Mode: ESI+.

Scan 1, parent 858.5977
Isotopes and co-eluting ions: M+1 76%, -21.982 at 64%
Strong [above 50% of base peak] | 184.0733 [C5H15NO4P+]
Medium [10-50%] | 207.9977
Weak [below 10%] | 673.5118	858.6022 [C50H85NO8P+ precursor]	651.5292
ID: Lipid: PC 42:8 (C50H84NO8P, [M+H]+). Eluted at 7.9 min. CE 22.5.

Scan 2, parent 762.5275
Strong [above 50% of base peak] | 184.0733 [C5H15NO4P+]	577.5189 [C37H69O4+]
Medium [10-50%] | 185.0769	186.0777
Weak [below 10%] | 187.0810	352.2843	265.2524	95.0854	83.0853	339.2895	239.2370	81.0697	214.0841
ID: [M+H]+ of PS 34:1, C40H76NO10P. Estimated probability 0.99. Eluted at 7.9 min. CE 22.5.

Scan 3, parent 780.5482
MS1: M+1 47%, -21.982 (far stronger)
Strong [above 50% of base peak] | 597.4854	146.9817 [C2H5NaO4P+]	780.5507 [C42H80NNaO8P+ precursor]	721.4753 [C39H71NaO8P+ (loss of C3H9N)]
Medium [10-50%] | 86.0964 [C5H12N+]	575.5037	184.0734
Weak [below 10%] | 339.2893	327.2895	588.8594	125.1251
ID: Ion C42H80NNaO8P+, likely [M+Na]+ of C42H80NO8P; structure open. Likely class: Glycerophospholipids. Estimated probability 0.98. Eluted at 7.8 min. CE 22.5.

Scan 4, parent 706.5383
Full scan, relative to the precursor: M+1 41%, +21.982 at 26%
Strong [above 50% of base peak] | 184.0733 [C5H15NO4P+]
Weak [below 10%] | 706.5372 [C38H77NO8P+ precursor]
ID: Ion C38H77NO8P+, likely [M+H]+ of C38H76NO8P; structure open. Likely class: Glycerophospholipids. Estimated probability 0.97. Eluted at 7.9 min. CE 22.5.

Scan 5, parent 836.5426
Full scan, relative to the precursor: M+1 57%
Strong [above 50% of base peak] | 651.5345
Weak [below 10%] | 341.3047 [C21H41O3+]	95.0855 [C7H11+]	81.0699	184.0733	93.0698	131.0855	91.0541	71.0856	385.2741	109.1011	67.0544	119.0854	79.0542	398.2692	105.0698	267.2682	85.1012
ID: [M+H]+ of PS 40:6, C46H78NO10P (rule-based lipid annotation). Eluted at 7.9 min. CE 22.5.

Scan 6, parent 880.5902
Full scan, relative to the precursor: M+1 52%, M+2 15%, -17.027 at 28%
Strong [above 50% of base peak] | 603.5347 [C39H71O4+]
Weak [below 10%] | 265.2523 [C18H33O+]	67.0600	339.2889	95.0856	604.5376
ID: Fragments are those of a phosphatidylinositol. Mass fits PI 36:2, C45H83O13P, as [M+NH4]+. Only the total of carbons and double bonds is known. Eluted at 7.8 min. CE 22.5.

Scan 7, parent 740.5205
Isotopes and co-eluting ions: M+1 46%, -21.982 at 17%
Strong [above 50% of base peak] | 599.5034 [C39H67O4+]
Medium [10-50%] | 339.2895 [C21H39O3+]
Weak [below 10%] | 163.1482	121.1012	95.0855	81.0699	93.0700	265.2527	184.0737	107.0856	337.2747	243.2107
ID: [M+H]+ of PE 36:4, C41H74NO8P (rule-based lipid annotation). Eluted at 7.8 min. CE 22.5.

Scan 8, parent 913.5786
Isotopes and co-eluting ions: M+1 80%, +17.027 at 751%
Strong [above 50% of base peak] | 653.5504
Medium [10-50%] | 184.0741 [C9H12O4+•]
Weak [below 10%] | 95.0855 [C7H11+]	341.3047	81.0698	560.7707	369.2770	613.3560	560.6797	85.1011	88.0198	67.0543	215.1806	540.3704
ID: [M+H]+ of PI 40:5, C49H85O13P. Estimated probability 0.95. Eluted at 7.9 min. CE 22.5.

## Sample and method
Sample origin: Homo sapiens
MS platform: Thermo Q Exactive Orbitrap
Sample metadata: method: Reversed phase; Acquity CSH C18 (100 x 2.1mm, 1.7um); strain: HepG2; time: 24 h; material: HepG2 cells; treatment: desaturase inhibitor; variable: SDC_i
Title: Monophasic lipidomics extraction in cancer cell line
